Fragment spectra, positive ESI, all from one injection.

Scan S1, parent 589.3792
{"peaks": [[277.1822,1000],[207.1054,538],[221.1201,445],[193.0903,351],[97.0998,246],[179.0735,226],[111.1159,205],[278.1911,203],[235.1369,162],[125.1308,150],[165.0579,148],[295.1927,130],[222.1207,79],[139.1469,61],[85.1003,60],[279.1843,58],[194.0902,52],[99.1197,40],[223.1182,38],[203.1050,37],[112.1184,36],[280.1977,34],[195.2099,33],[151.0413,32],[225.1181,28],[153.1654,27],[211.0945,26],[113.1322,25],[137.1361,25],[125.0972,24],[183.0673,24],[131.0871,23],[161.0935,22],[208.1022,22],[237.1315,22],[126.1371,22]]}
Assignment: The ion is C28H61O8S2+. Eluted at 283 s.
Assigned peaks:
- 85.1003 = C6H13+
- 97.0998 = C7H13+
- 111.1159 = C8H15+
- 139.1469 = C10H19+
- 165.0579 = C6H13O3S+
- 179.0735 = C7H15O3S+
- 193.0903 = C8H17O3S+
- 207.1054 = C9H19O3S+
- 221.1201 = C10H21O3S+
- 235.1369 = C11H23O3S+
- 277.1822 = C14H29O3S+
- 295.1927 = C14H31O4S+

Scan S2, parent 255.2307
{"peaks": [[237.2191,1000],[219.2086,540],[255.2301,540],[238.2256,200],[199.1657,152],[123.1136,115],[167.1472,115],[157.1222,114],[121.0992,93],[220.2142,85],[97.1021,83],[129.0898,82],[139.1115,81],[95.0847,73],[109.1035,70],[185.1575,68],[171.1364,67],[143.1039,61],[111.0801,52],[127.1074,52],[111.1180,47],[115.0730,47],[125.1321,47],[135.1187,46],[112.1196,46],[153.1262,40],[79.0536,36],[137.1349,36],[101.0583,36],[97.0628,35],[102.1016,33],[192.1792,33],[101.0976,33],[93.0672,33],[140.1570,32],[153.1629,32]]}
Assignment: The ion is C16H31O2+. Likely class: Lactones. Eluted at 431 s.
Candidates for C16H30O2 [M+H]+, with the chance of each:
- 5-hexadecanolide, CCCCCCCCCCCC1CCCC(=O)O1 0.09
- 5-Dodecyldihydro-2(3H)-furanone, CCCCCCCCCCCCC1CCC(=O)O1 0.04
- none of these 0.87
Assigned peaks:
- 95.0847 = C7H11+
- 97.1021 = C7H13+
- 111.0801 = C7H11O+
- 111.1180 = C8H15+
- 125.1321 = C9H17+
- 129.0898 = C7H13O2+
- 139.1115 = C9H15O+
- 157.1222 = C9H17O2+ (C7H14 lost)
- 171.1364 = C10H19O2+ (C6H12 lost)
- 219.2086 = C16H27+ (2 H2O lost)
- 237.2191 = C16H29O+ (H2O lost)
- 255.2301 = precursor

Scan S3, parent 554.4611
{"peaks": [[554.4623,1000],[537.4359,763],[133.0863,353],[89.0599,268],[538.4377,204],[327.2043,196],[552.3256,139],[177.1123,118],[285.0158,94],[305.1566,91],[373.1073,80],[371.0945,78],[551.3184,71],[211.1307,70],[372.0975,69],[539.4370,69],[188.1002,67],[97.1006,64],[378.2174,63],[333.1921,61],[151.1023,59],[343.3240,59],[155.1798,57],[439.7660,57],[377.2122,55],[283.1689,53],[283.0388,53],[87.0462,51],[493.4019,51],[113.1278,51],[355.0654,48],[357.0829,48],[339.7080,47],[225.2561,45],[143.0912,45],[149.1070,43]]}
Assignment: The ion is C29H64NO8+. Another ion of the same compound would help confirm this. Eluted at 461 s.
Assigned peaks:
- 97.1006 = C7H13+
- 155.1798 = C11H23+
- 225.2561 = C16H33+
- 537.4359 = C29H61O8+ (NH3 lost)
- 554.4623 = precursor

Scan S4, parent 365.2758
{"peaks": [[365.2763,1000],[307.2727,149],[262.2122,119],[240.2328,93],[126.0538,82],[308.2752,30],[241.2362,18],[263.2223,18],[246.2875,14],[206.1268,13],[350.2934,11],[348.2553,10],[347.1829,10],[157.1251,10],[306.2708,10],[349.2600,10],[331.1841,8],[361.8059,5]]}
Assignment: [M+Na]+ of C19H38N2O3: Lauramidopropyl betaine, CCCCCCCCCCCC(=O)NCCC[N+](C)(C)CC(=O)[O-], or an isomer much like it. Eluted at 278 s.
Candidates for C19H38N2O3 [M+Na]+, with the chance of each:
- Lauramidopropyl betaine, CCCCCCCCCCCC(=O)NCCC[N+](C)(C)CC(=O)[O-] 0.91
- none of these 0.09
Assigned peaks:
- 126.0538 = C6H8NO2+
- 240.2328 = C15H30NO+
- 262.2122 = C15H29NNaO+
- 365.2763 = precursor

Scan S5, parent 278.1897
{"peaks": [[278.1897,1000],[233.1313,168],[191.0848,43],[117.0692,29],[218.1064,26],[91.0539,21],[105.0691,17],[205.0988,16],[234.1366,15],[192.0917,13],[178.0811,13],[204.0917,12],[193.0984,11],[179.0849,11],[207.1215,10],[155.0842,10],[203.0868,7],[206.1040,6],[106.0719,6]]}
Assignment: The ion is C20H24N+. Eluted at 252 s.
Assigned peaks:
- 91.0539 = C7H7+
- 105.0691 = C8H9+
- 117.0692 = C9H9+
- 155.0842 = C12H11+
- 179.0849 = C14H11+ (C6H13N lost)
- 191.0848 = C15H11+ (C5H13N lost)
- 233.1313 = C18H17+ (C2H7N lost)
- 278.1897 = precursor

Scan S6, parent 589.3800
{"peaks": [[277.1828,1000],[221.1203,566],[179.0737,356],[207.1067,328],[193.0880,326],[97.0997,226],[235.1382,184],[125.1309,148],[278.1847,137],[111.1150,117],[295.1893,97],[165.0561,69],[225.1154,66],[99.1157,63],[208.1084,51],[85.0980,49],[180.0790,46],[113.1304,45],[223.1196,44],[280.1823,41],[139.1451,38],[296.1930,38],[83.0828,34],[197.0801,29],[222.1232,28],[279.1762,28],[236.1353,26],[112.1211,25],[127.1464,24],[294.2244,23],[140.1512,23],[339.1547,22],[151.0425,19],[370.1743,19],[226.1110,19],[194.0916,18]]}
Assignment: The ion is C28H61O8S2+. Eluted at 286 s.
Assigned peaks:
- 97.0997 = C7H13+
- 99.1157 = C7H15+
- 179.0737 = C7H15O3S+
- 193.0880 = C8H17O3S+
- 221.1203 = C10H21O3S+
- 223.1196 = C10H23OS2+
- 225.1154 = C9H21O4S+
- 277.1828 = C14H29O3S+
- 295.1893 = C17H27O4+

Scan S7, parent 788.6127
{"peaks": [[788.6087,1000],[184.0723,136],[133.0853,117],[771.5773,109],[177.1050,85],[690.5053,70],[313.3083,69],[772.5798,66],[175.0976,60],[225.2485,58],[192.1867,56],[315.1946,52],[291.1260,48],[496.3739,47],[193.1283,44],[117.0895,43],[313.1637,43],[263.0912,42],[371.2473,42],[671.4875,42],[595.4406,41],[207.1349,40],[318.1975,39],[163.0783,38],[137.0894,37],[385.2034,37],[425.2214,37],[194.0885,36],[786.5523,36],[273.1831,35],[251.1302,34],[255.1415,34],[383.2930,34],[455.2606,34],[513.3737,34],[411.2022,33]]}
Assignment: Fragments are those of a phosphatidylcholine. Mass fits PC 36:1, C44H86NO8P, as [M+H]+. Eluted at 472 s.
Assigned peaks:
- 117.0895 = C6H13O2+
- 175.0976 = C8H15O4+
- 184.0723 = C5H15NO4P+
- 263.0912 = C14H15O5+
- 273.1831 = C18H25O2+
- 313.3083 = C20H41O2+
- 496.3739 = C25H55NO6P+
- 690.5053 = C37H73NO8P+ (C7H14 lost)
- 772.5798 = C43H83NO8P+ (CH4 lost)
- 788.6087 = precursor

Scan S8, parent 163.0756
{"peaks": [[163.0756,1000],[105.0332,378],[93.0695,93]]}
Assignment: Ion C10H11O2+, likely [M+H]+ of C10H10O2; structure open. Eluted at 358 s.
Candidates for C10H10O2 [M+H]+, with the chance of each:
- Benzoylacetone, CC(=O)CC(=O)c1ccccc1 0.25
- Allyl benzoate, C=CCOC(=O)c1ccccc1 0.19
- 2-methyl-4a,8a-dihydrochromen-4-one, CC1=CC(=O)C2C=CC=CC2O1 0.04
- none of these 0.52
Assigned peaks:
- 93.0695 = C7H9+ (C3H2O2 lost)
- 105.0332 = C7H5O+ (C3H6O lost)
- 163.0756 = precursor

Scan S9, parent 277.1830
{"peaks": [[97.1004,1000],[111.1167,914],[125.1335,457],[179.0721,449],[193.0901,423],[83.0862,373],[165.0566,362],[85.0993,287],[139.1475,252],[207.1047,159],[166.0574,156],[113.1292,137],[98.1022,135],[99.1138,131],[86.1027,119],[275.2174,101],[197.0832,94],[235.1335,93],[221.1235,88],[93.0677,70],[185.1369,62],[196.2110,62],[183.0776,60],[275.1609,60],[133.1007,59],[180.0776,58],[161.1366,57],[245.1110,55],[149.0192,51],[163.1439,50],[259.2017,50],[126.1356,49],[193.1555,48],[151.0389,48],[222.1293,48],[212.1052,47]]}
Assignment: The ion is C14H29O3S+. Eluted at 285 s.
Assigned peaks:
- 83.0862 = C6H11+
- 97.1004 = C7H13+
- 111.1167 = C8H15+
- 125.1335 = C9H17+
- 133.1007 = C10H13+
- 139.1475 = C10H19+
- 161.1366 = C9H21S+
- 165.0566 = C6H13O3S+
- 179.0721 = C7H15O3S+ (C7H14 lost)
- 185.1369 = C11H21S+ (C3H8O3 lost)
- 193.0901 = C8H17O3S+ (C6H12 lost)
- 207.1047 = C9H19O3S+ (C5H10 lost)

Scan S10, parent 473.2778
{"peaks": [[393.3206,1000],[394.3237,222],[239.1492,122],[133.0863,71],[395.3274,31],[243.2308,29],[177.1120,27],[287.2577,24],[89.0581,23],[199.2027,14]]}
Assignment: Ion C21H45O9S+, likely [M+H]+ of C21H44O9S; structure open. Eluted at 341 s.
Candidates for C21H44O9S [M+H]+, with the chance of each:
- CCCCCCCCCCCOCCOCCOCCOCCOCCOS(=O)(=O)O (in silico) 0.20
- none of these 0.80
Assigned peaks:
- 133.0863 = C6H13O3+
- 239.1492 = C10H23O6+
- 393.3206 = C21H45O6+ (SO3 lost)

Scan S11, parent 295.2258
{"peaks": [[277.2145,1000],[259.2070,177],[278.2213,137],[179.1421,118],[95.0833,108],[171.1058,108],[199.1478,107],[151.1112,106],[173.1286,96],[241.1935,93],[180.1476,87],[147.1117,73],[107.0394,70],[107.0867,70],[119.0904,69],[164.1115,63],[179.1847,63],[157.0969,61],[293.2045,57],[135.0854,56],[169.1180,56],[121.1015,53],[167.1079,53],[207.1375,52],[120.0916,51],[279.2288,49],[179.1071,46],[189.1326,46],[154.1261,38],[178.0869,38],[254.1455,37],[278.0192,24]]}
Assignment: The ion is C18H31O3+. Eluted at 367 s.
Assigned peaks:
- 107.0867 = C8H11+
- 121.1015 = C9H13+
- 151.1112 = C10H15O+
- 179.1071 = C11H15O2+
- 179.1421 = C12H19O+
- 199.1478 = C15H19+ (C3H12O3 lost)
- 207.1375 = C13H19O2+ (C5H12O lost)
- 241.1935 = C18H25+ (3 H2O lost)
- 259.2070 = C18H27O+ (2 H2O lost)
- 277.2145 = C18H29O2+ (H2O lost)

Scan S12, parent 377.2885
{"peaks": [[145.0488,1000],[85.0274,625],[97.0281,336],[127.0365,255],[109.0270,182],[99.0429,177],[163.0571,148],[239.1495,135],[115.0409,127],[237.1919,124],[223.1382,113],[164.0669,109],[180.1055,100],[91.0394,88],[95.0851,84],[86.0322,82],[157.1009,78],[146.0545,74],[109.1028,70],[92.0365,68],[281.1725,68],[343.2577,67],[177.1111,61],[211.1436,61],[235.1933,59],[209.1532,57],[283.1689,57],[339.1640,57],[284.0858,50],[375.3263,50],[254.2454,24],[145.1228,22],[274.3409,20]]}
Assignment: Ion C20H41O6+, likely [M+H]+ of C20H40O6; structure open. Eluted at 355 s.
Candidates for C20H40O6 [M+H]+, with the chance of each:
- 2-(hydroxymethyl)-6-tetradecoxyoxane-3,4,5-triol, CCCCCCCCCCCCCCOC1OC(CO)C(O)C(O)C1O 0.50
- 2-[(1R)-1,2-dihydroxyethyl]-5-tetradecoxyoxolane-3,4-diol, CCCCCCCCCCCCCCOC1OC(C(O)CO)C(O)C1O 0.04
- none of these 0.46
Assigned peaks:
- 85.0274 = C4H5O2+
- 91.0394 = C3H7O3+
- 95.0851 = C7H11+
- 97.0281 = C5H5O2+
- 99.0429 = C5H7O2+
- 109.0270 = C6H5O2+
- 145.0488 = C6H9O4+
- 157.1009 = C12H13+
- 177.1111 = C8H17O4+
- 239.1495 = C10H23O6+

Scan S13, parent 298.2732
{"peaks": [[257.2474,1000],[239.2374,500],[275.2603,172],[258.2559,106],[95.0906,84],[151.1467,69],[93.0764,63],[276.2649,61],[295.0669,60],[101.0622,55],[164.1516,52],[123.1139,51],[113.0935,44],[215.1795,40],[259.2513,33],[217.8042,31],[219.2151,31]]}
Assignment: The ion is C18H36NO2+. Eluted at 461 s.
Assigned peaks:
- 151.1467 = C11H19+
- 239.2374 = C16H31O+ (C2H5NO lost)
- 257.2474 = C16H33O2+ (C2H3N lost)

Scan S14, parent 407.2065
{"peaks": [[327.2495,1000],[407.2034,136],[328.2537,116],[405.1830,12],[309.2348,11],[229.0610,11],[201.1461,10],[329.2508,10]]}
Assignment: Ion C17H36NaO7S+, likely [M+Na]+ of C17H36O7S; structure open. Eluted at 329 s.
Candidates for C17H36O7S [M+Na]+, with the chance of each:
- 2-[2-(2-undecoxyethoxy)ethoxy]ethyl hydrogen sulfate, CCCCCCCCCCCOCCOCCOCCOS(=O)(=O)O 0.45
- CCCCCCC(C)OCC(C)OCC(C)OCC(C)OS(=O)(=O)O 0.03
- none of these 0.52
Assigned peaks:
- 327.2495 = C17H36NaO4+ (SO3 lost)
- 407.2034 = precursor

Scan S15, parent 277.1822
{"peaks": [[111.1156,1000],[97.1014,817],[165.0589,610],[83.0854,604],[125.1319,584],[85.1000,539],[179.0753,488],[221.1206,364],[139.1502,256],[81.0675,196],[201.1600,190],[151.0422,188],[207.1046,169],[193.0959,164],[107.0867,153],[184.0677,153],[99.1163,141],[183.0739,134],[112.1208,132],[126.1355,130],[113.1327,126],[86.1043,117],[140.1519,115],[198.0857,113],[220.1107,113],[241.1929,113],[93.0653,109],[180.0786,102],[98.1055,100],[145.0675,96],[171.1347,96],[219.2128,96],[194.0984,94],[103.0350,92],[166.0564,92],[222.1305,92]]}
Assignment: The ion is C14H29O3S+. Eluted at 288 s.
Assigned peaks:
- 83.0854 = C6H11+
- 85.1000 = C6H13+
- 97.1014 = C7H13+
- 99.1163 = C7H15+
- 111.1156 = C8H15+
- 113.1327 = C8H17+
- 125.1319 = C9H17+
- 145.0675 = C7H13OS+
- 151.0422 = C5H11O3S+
- 165.0589 = C6H13O3S+
- 207.1046 = C9H19O3S+ (C5H10 lost)
- 221.1206 = C10H21O3S+ (C4H8 lost)

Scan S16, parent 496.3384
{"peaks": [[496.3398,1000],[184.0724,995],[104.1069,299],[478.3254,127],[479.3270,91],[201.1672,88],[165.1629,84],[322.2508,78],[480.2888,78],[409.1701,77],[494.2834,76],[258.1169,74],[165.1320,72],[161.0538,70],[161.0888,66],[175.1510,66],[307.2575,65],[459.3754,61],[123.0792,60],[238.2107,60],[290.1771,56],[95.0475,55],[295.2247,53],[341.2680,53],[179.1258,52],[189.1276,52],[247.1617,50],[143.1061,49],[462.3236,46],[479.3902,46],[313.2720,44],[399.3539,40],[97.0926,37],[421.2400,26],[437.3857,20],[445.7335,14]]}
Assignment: LPC 16:0, C24H50NO7P, [M+H]+; lysophosphatidylcholine by its class-specific fragments. Eluted at 352 s.
Assigned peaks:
- 104.1069 = C5H14NO+
- 123.0792 = C8H11O+
- 143.1061 = C8H15O2+
- 165.1629 = C12H21+
- 184.0724 = C5H15NO4P+
- 189.1276 = C13H17O+
- 313.2720 = C19H37O3+
- 322.2508 = C16H37NO3P+
- 341.2680 = C20H37O4+
- 478.3254 = C24H49NO6P+ (H2O lost)
- 496.3398 = precursor

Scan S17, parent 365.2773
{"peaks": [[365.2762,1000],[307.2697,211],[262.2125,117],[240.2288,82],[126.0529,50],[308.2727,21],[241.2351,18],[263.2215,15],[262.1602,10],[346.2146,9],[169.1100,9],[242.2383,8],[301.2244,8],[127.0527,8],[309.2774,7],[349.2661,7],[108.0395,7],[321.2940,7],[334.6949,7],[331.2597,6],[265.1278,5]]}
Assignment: [M+Na]+ of C19H38N2O3: Lauramidopropyl betaine, CCCCCCCCCCCC(=O)NCCC[N+](C)(C)CC(=O)[O-], or an isomer much like it. Likely class: Carboxylic acids and derivatives. Eluted at 280 s.
Candidates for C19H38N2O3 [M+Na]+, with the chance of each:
- Lauramidopropyl betaine, CCCCCCCCCCCC(=O)NCCC[N+](C)(C)CC(=O)[O-] 0.91
- none of these 0.09
Assigned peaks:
- 126.0529 = C4H9NNaO2+
- 262.2125 = C15H29NNaO+
- 307.2697 = C17H36N2NaO+ (C2H2O2 lost)
- 365.2762 = precursor

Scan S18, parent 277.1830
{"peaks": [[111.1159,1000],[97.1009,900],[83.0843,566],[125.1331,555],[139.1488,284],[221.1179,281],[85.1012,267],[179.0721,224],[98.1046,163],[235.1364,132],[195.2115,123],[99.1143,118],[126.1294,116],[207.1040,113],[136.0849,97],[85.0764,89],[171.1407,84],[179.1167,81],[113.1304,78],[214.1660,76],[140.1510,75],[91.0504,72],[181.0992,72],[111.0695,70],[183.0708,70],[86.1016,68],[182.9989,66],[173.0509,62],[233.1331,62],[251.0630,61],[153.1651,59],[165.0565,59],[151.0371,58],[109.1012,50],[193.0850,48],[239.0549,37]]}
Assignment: The ion is C14H29O3S+. Eluted at 286 s.
Assigned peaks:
- 83.0843 = C6H11+
- 85.1012 = C6H13+
- 97.1009 = C7H13+
- 109.1012 = C8H13+
- 111.1159 = C8H15+
- 125.1331 = C9H17+
- 139.1488 = C10H19+
- 165.0565 = C6H13O3S+
- 179.0721 = C7H15O3S+ (C7H14 lost)
- 195.2115 = C14H27+ (H2O3S lost)
- 207.1040 = C9H19O3S+ (C5H10 lost)
- 235.1364 = C11H23O3S+ (C3H6 lost)

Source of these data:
Sample origin: Homo sapiens
Mass spectrometer: maXis
Preparation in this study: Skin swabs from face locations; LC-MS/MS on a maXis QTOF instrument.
Sample metadata: time: day 1, 0 hours after first use; treatment: Colgate facial cleanser; material: facial skin swab
Dataset: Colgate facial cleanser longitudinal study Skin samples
Tags: Facial cleanser, skin, temporal
